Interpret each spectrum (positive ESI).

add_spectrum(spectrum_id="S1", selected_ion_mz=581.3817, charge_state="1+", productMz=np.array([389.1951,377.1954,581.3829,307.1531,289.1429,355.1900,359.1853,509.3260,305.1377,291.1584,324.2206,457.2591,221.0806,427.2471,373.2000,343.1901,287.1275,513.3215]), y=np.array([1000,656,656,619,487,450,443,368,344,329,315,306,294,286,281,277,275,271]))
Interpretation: Best ion formula, uncertain: C36H53O6+. Estimated probability 0.88. Retention time: 554 s.
Assigned peaks: 221.0806 C12H13O4+; 287.1275 C17H19O4+; 289.1429 C17H21O4+; 291.1584 C17H23O4+; 305.1377 C17H21O5+; 307.1531 C17H23O5+; 343.1901 C21H27O4+; 355.1900 C22H27O4+; 359.1853 C21H27O5+; 373.2000 C22H29O5+; 377.1954 C21H29O6+; 389.1951 C22H29O6+ (C14H24 lost); 427.2471 C26H35O5+ (C10H18O lost); 457.2591 C27H37O6+ (C9H16 lost); 509.3260 C32H45O5+ (C4H8O lost); 513.3215 C31H45O6+ (C5H8 lost); 581.3829 C36H53O6+ (precursor)

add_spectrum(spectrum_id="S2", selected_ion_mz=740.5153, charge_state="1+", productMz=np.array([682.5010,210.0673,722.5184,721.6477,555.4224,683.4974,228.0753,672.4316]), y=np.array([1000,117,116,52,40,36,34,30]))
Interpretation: The ion is C38H70N5O9+. Another ion of the same compound would help confirm this. Estimated probability 0.90. Retention time: 427 s.
Assigned peaks: 210.0673 C14H10O2+•; 682.5010 C37H68N3O8+ (CH2N2O lost)

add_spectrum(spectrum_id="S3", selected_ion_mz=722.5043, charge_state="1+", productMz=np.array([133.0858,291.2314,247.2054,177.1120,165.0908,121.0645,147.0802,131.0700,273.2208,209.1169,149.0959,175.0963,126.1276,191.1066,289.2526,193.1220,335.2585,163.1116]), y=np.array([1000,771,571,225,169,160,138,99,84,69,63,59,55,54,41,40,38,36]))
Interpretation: The ion is C37H72NO12+. Class: Phenol ethers. Estimated probability 0.99. Retention time: 388 s.
Assigned peaks: 121.0645 C8H9O+; 131.0700 C6H11O3+; 133.0858 C6H13O3+; 147.0802 C10H11O+; 149.0959 C10H13O+; 165.0908 C10H13O2+; 175.0963 C8H15O4+; 177.1120 C8H17O4+; 191.1066 C12H15O2+; 209.1169 C12H17O3+; 247.2054 C17H27O+; 273.2208 C19H29O+; 289.2526 C20H33O+; 291.2314 C19H31O2+

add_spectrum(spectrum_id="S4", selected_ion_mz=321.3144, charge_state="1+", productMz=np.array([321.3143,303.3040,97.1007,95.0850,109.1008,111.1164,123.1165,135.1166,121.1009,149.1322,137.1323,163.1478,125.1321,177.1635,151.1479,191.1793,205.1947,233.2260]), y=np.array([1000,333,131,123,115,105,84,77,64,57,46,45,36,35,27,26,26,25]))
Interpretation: The ion is C22H41O+. Class: Fatty Acyls. Estimated probability 1.00. Retention time: 505 s.
Assigned peaks: 95.0850 C7H11+; 97.1007 C7H13+; 109.1008 C8H13+; 111.1164 C8H15+; 121.1009 C9H13+; 123.1165 C9H15+ (C13H26O lost); 125.1321 C9H17+ (C13H24O lost); 135.1166 C10H15+ (C12H26O lost); 137.1323 C10H17+ (C12H24O lost); 149.1322 C11H17+ (C11H24O lost); 151.1479 C11H19+ (C11H22O lost); 163.1478 C12H19+ (C10H22O lost); 177.1635 C13H21+ (C9H20O lost); 191.1793 C14H23+ (C8H18O lost); 205.1947 C15H25+ (C7H16O lost); 233.2260 C17H29+ (C5H12O lost); 303.3040 C22H39+ (H2O lost); 321.3143 C22H41O+ (precursor)

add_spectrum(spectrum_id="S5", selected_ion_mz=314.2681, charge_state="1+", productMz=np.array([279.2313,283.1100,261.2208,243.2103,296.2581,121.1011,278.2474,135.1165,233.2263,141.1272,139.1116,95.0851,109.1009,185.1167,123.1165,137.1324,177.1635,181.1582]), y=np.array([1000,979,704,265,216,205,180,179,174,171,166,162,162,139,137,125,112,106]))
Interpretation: The ion is C18H36NO3+. Estimated probability 1.00. Retention time: 297 s.
Assigned peaks: 95.0851 C7H11+; 109.1009 C8H13+; 121.1011 C9H13+ (C9H23NO3 lost); 123.1165 C9H15+ (C9H21NO3 lost); 135.1165 C10H15+ (C8H21NO3 lost); 137.1324 C10H17+ (C8H19NO3 lost); 139.1116 C9H15O+ (C9H21NO2 lost); 141.1272 C9H17O+ (C9H19NO2 lost); 181.1582 C12H21O+ (C6H15NO2 lost); 185.1167 C10H17O3+ (C8H19N lost); 233.2263 C17H29+ (CH7NO3 lost); 243.2103 C18H27+ (H9NO3 lost); 261.2208 C18H29O+ (2 H2O + NH3 lost); 278.2474 C18H32NO+ (2 H2O lost); 279.2313 C18H31O2+ (H2O + NH3 lost); 296.2581 C18H34NO2+ (H2O lost)

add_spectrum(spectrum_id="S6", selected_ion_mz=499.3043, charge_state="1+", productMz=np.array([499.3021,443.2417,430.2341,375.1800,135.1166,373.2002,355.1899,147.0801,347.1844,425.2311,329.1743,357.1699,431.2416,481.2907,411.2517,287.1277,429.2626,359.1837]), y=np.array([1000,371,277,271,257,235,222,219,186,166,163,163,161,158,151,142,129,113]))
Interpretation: Best ion formula, uncertain: C30H43O6+. Estimated probability 0.74. Retention time: 527 s.
Assigned peaks: 135.1166 C10H15+; 147.0801 C10H11O+; 287.1277 C17H19O4+; 329.1743 C20H25O4+ (C10H18O2 lost); 347.1844 C20H27O5+ (C10H16O lost); 355.1899 C22H27O4+ (C8H16O2 lost); 357.1699 C21H25O5+ (C9H18O lost); 359.1837 C21H27O5+ (C9H16O lost); 373.2002 C22H29O5+ (C8H14O lost); 375.1800 C21H27O6+ (C9H16 lost); 411.2517 C26H35O4+ (C4H8O2 lost); 425.2311 C26H33O5+ (C4H10O lost); 429.2626 C26H37O5+ (C4H6O lost); 430.2341 C25H34O6+•; 431.2416 C25H35O6+ (C5H8 lost); 443.2417 C26H35O6+ (C4H8 lost); 499.3021 C30H43O6+ (precursor)

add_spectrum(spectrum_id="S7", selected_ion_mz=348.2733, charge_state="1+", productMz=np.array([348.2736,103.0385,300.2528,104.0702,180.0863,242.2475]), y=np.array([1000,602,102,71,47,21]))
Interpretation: Best ion formula, uncertain: C18H38NO5+. Estimated probability 0.50. Retention time: 333 s.
Assigned peaks: 103.0385 C4H7O3+; 104.0702 C4H10NO2+; 180.0863 C6H14NO5+ (C12H24 lost); 300.2528 C17H34NO3+ (CH4O2 lost); 348.2736 C18H38NO5+ (precursor)

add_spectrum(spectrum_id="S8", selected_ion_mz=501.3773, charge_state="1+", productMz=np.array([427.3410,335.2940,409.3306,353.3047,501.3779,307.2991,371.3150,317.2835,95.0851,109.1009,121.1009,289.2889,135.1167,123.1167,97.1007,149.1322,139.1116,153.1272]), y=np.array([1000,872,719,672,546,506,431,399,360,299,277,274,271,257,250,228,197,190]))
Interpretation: Ion C28H53O7+; neutral C28H52O7, RDBE 3; structure open. Retention time: 447 s.
Assigned peaks: 95.0851 C7H11+; 97.1007 C7H13+; 109.1009 C8H13+; 121.1009 C9H13+; 123.1167 C9H15+; 135.1167 C10H15+; 139.1116 C9H15O+; 149.1322 C11H17+; 153.1272 C10H17O+; 289.2889 C21H37+; 307.2991 C21H39O+ (C7H14O6 lost); 335.2940 C22H39O2+ (C6H14O5 lost); 353.3047 C22H41O3+ (C6H12O4 lost); 371.3150 C22H43O4+ (C6H10O3 lost); 409.3306 C25H45O4+ (C3H8O3 lost); 427.3410 C25H47O5+ (C3H6O2 lost); 501.3779 C28H53O7+ (precursor)

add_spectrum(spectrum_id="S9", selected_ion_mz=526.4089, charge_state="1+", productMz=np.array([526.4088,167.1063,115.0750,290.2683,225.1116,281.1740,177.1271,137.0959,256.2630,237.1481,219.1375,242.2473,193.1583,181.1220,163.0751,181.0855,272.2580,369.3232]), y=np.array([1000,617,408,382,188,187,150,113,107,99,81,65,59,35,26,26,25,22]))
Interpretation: Best ion formula, uncertain: C30H56NO6+. Estimated probability 0.85. Retention time: 444 s.
Assigned peaks: 115.0750 C6H11O2+; 137.0959 C9H13O+; 163.0751 C10H11O2+; 167.1063 C10H15O2+; 177.1271 C12H17O+; 181.0855 C10H13O3+; 181.1220 C11H17O2+; 193.1583 C13H21O+; 219.1375 C14H19O2+; 225.1116 C12H17O4+; 237.1481 C14H21O3+; 242.2473 C15H32NO+; 256.2630 C16H34NO+; 281.1740 C16H25O4+; 290.2683 C16H36NO3+; 526.4088 C30H56NO6+ (precursor)

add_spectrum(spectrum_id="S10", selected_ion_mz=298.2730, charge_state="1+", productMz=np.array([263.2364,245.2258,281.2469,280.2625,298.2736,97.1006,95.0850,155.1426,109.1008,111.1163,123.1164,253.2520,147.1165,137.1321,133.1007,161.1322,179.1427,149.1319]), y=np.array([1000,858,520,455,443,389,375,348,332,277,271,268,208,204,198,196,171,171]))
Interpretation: The ion is C18H36NO2+. Class: Fatty Acyls. Estimated probability 1.00. Retention time: 425 s.
Assigned peaks: 95.0850 C7H11+; 97.1006 C7H13+; 109.1008 C8H13+ (C10H23NO2 lost); 111.1163 C8H15+ (C10H21NO2 lost); 123.1164 C9H15+ (C9H21NO2 lost); 133.1007 C10H13+ (C8H23NO2 lost); 137.1321 C10H17+ (C8H19NO2 lost); 147.1165 C11H15+ (C7H21NO2 lost); 149.1319 C11H17+ (C7H19NO2 lost); 155.1426 C10H19O+ (C8H17NO lost); 161.1322 C12H17+ (C6H19NO2 lost); 245.2258 C18H29+ (2 H2O + NH3 lost); 253.2520 C17H33O+ (CH3NO lost); 263.2364 C18H31O+ (H2O + NH3 lost); 280.2625 C18H34NO+ (H2O lost); 281.2469 C18H33O2+ (NH3 lost); 298.2736 C18H36NO2+ (precursor)

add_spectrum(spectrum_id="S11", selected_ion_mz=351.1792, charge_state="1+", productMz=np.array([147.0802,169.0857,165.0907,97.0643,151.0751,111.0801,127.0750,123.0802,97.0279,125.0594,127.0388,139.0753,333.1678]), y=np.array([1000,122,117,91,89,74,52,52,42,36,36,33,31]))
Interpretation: The ion is C19H27O6+. Estimated probability 0.99. Retention time: 463 s.
Assigned peaks: 97.0279 C5H5O2+; 97.0643 C6H9O+; 111.0801 C7H11O+; 123.0802 C8H11O+; 127.0750 C7H11O2+; 147.0802 C10H11O+; 151.0751 C9H11O2+; 165.0907 C10H13O2+ (C9H14O4 lost); 169.0857 C9H13O3+ (C10H14O3 lost)

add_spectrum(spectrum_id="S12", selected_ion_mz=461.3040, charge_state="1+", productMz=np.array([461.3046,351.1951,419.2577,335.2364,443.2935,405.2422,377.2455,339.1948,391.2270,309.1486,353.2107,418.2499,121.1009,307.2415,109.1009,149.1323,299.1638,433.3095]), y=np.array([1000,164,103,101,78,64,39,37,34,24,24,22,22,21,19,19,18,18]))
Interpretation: Level 4: C31H41O3+. Retention time: 371 s.
Assigned peaks: 109.1009 C8H13+; 121.1009 C9H13+; 149.1323 C11H17+; 299.1638 C19H23O3+ (C12H18 lost); 307.2415 C23H31+ (C8H10O3 lost); 309.1486 C20H21O3+ (C11H20 lost); 335.2364 C24H31O+ (C7H10O2 lost); 339.1948 C22H27O3+ (C9H14 lost); 351.1951 C23H27O3+ (C8H14 lost); 353.2107 C23H29O3+ (C8H12 lost); 377.2455 C26H33O2+ (C5H8O lost); 391.2270 C26H31O3+ (C5H10 lost); 405.2422 C27H33O3+ (C4H8 lost); 418.2499 C28H34O3+•; 419.2577 C28H35O3+ (C3H6 lost); 433.3095 C30H41O2+ (CO lost); 443.2935 C31H39O2+ (H2O lost); 461.3046 C31H41O3+ (precursor)

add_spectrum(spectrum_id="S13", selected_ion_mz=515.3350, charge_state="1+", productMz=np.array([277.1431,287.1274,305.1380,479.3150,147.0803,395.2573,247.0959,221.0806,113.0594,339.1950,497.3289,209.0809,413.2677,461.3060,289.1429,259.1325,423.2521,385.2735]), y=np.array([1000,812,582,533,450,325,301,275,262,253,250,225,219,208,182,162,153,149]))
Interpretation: The ion is C31H47O6+. Estimated probability 1.00. Retention time: 307 s.
Assigned peaks: 113.0594 C6H9O2+; 147.0803 C10H11O+; 209.0809 C11H13O4+; 221.0806 C12H13O4+; 247.0959 C14H15O4+; 259.1325 C16H19O3+; 277.1431 C16H21O4+; 287.1274 C17H19O4+; 289.1429 C17H21O4+; 305.1380 C17H21O5+; 339.1950 C22H27O3+ (C9H20O3 lost); 385.2735 C25H37O3+ (C6H10O3 lost); 395.2573 C26H35O3+ (C5H12O3 lost); 413.2677 C26H37O4+ (C5H10O2 lost); 479.3150 C31H43O4+ (2 H2O lost)

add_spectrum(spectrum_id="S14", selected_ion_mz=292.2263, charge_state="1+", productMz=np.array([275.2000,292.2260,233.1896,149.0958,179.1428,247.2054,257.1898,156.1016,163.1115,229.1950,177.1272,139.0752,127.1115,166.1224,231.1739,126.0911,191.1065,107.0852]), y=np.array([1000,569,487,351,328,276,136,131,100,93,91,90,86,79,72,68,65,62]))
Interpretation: Best ion formula, uncertain: C18H30NO2+. Estimated probability 0.81. Retention time: 296 s.
Assigned peaks: 107.0852 C8H11+ (C10H19NO2 lost); 126.0911 C7H12NO+ (C11H18O lost); 127.1115 C8H15O+ (C10H15NO lost); 139.0752 C8H11O2+ (C10H19N lost); 149.0958 C10H13O+ (C8H17NO lost); 156.1016 C8H14NO2+ (C10H16 lost); 163.1115 C11H15O+ (C7H15NO lost); 166.1224 C10H16NO+ (C8H14O lost); 177.1272 C12H17O+ (C6H13NO lost); 179.1428 C12H19O+ (C6H11NO lost); 191.1065 C12H15O2+ (C6H15N lost); 229.1950 C17H25+ (CH5NO2 lost); 231.1739 C16H23O+ (C2H7NO lost); 233.1896 C16H25O+ (C2H5NO lost); 247.2054 C17H27O+ (CH3NO lost); 257.1898 C18H25O+ (H2O + NH3 lost); 275.2000 C18H27O2+ (NH3 lost); 292.2260 C18H30NO2+ (precursor)

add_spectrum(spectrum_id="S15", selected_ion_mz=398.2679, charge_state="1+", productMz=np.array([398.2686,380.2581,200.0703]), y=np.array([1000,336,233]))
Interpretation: Likely formula C25H35NO3 ([M+H]+, ion C25H36NO3+). Estimated probability 0.98. Retention time: 587 s.
Assigned peaks: 200.0703 C12H10NO2+ (C13H26O lost); 380.2581 C25H34NO2+ (H2O lost); 398.2686 C25H36NO3+ (precursor)

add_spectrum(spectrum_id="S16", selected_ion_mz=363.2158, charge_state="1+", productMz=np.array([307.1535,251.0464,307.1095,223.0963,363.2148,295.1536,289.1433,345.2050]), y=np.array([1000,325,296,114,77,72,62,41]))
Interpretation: Likely formula C21H30O5 ([M+H]+, ion C21H31O5+). Estimated probability 0.94. Retention time: 409 s.
Assigned peaks: 223.0963 C12H15O4+ (C9H16O lost); 289.1433 C17H21O4+ (C4H10O lost); 295.1536 C16H23O5+ (C5H8 lost); 307.1535 C17H23O5+ (C4H8 lost); 345.2050 C21H29O4+ (H2O lost); 363.2148 C21H31O5+ (precursor)
Possible structures for C21H30O5 [M+H]+ (probability): 8% CC(C)=CCc1c(O)c2c(c(C(=O)CC(C)C)c1O)OC(C(C)(C)O)C2; 6% CCC(C)C(=O)c1c(O)c(CC=C(C)C)c(O)c(CC2OC2(C)C)c1O; 86% something else

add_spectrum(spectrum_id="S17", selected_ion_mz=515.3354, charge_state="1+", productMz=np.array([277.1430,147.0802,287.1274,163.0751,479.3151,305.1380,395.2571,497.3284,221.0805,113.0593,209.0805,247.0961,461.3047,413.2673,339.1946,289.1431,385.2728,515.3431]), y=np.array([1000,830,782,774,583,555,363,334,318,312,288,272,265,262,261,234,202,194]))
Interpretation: The ion is C31H47O6+. Estimated probability 1.00. Retention time: 398 s.
Assigned peaks: 113.0593 C6H9O2+; 147.0802 C10H11O+; 163.0751 C10H11O2+; 209.0805 C11H13O4+; 221.0805 C12H13O4+; 247.0961 C14H15O4+; 277.1430 C16H21O4+; 287.1274 C17H19O4+; 289.1431 C17H21O4+; 305.1380 C17H21O5+; 339.1946 C22H27O3+ (C9H20O3 lost); 385.2728 C25H37O3+ (C6H10O3 lost); 395.2571 C26H35O3+ (C5H12O3 lost); 413.2673 C26H37O4+ (C5H10O2 lost); 461.3047 C31H41O3+ (3 H2O lost); 479.3151 C31H43O4+ (2 H2O lost)

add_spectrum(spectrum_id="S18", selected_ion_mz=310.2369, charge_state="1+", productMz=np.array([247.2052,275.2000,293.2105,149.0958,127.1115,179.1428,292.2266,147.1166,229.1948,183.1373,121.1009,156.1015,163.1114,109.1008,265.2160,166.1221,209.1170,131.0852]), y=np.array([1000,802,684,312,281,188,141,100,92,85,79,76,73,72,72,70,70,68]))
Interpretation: The ion is C18H32NO3+. Estimated probability 0.96. Retention time: 284 s.
Assigned peaks: 109.1008 C8H13+; 121.1009 C9H13+ (C9H19NO3 lost); 127.1115 C8H15O+ (C10H17NO2 lost); 131.0852 C10H11+ (C8H21NO3 lost); 147.1166 C11H15+ (C7H17NO3 lost); 149.0958 C10H13O+ (C8H19NO2 lost); 156.1015 C8H14NO2+ (C10H18O lost); 163.1114 C11H15O+ (C7H17NO2 lost); 166.1221 C10H16NO+ (C8H16O2 lost); 179.1428 C12H19O+ (C6H13NO2 lost); 183.1373 C11H19O2+ (C7H13NO lost); 209.1170 C12H17O3+ (C6H15N lost); 229.1948 C17H25+ (CH7NO3 lost); 247.2052 C17H27O+ (CH5NO2 lost); 265.2160 C17H29O2+ (CH3NO lost); 275.2000 C18H27O2+ (H2O + NH3 lost); 292.2266 C18H30NO2+ (H2O lost); 293.2105 C18H29O3+ (NH3 lost)

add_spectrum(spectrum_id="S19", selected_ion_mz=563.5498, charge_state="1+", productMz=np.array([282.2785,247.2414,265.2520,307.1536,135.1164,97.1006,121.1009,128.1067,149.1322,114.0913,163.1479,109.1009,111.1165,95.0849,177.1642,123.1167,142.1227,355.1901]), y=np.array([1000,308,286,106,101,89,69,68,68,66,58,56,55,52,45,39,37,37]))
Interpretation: The ion is C36H71N2O2+. Class: Fatty Acyls. Estimated probability 1.00. Retention time: 586 s.
Assigned peaks: 95.0849 C7H11+; 97.1006 C7H13+; 109.1009 C8H13+; 111.1165 C8H15+; 114.0913 C6H12NO+; 121.1009 C9H13+; 128.1067 C7H14NO+; 135.1164 C10H15+; 149.1322 C11H17+; 163.1479 C12H19+; 177.1642 C13H21+; 247.2414 C18H31+; 265.2520 C18H33O+; 282.2785 C18H36NO+

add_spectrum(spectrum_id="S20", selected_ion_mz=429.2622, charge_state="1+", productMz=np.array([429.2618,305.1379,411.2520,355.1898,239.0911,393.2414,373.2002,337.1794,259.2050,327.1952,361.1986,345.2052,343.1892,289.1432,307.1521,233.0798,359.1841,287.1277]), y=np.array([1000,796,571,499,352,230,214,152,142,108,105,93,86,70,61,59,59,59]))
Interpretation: The ion is C26H37O5+. Estimated probability 0.99. Retention time: 246 s.
Assigned peaks: 233.0798 C13H13O4+ (C13H24O lost); 239.0911 C12H15O5+ (C14H22 lost); 259.2050 C18H27O+ (C8H10O4 lost); 287.1277 C17H19O4+ (C9H18O lost); 289.1432 C17H21O4+ (C9H16O lost); 305.1379 C17H21O5+ (C9H16 lost); 307.1521 C17H23O5+ (C9H14 lost); 327.1952 C21H27O3+ (C5H10O2 lost); 343.1892 C21H27O4+ (C5H10O lost); 345.2052 C21H29O4+ (C5H8O lost); 355.1898 C22H27O4+ (C4H10O lost); 359.1841 C21H27O5+ (C5H10 lost); 361.1986 C21H29O5+ (C5H8 lost); 373.2002 C22H29O5+ (C4H8 lost); 393.2414 C26H33O3+ (2 H2O lost); 411.2520 C26H35O4+ (H2O lost); 429.2618 C26H37O5+ (precursor)

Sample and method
Source given for the study: soil microbial community
Mass spectrometer: LTQ Orbitrap Velos Pro
Method: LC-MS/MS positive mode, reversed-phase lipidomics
Material: arid grassland soil
Treatment: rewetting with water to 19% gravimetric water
Time: 180 min after wet-up
Title: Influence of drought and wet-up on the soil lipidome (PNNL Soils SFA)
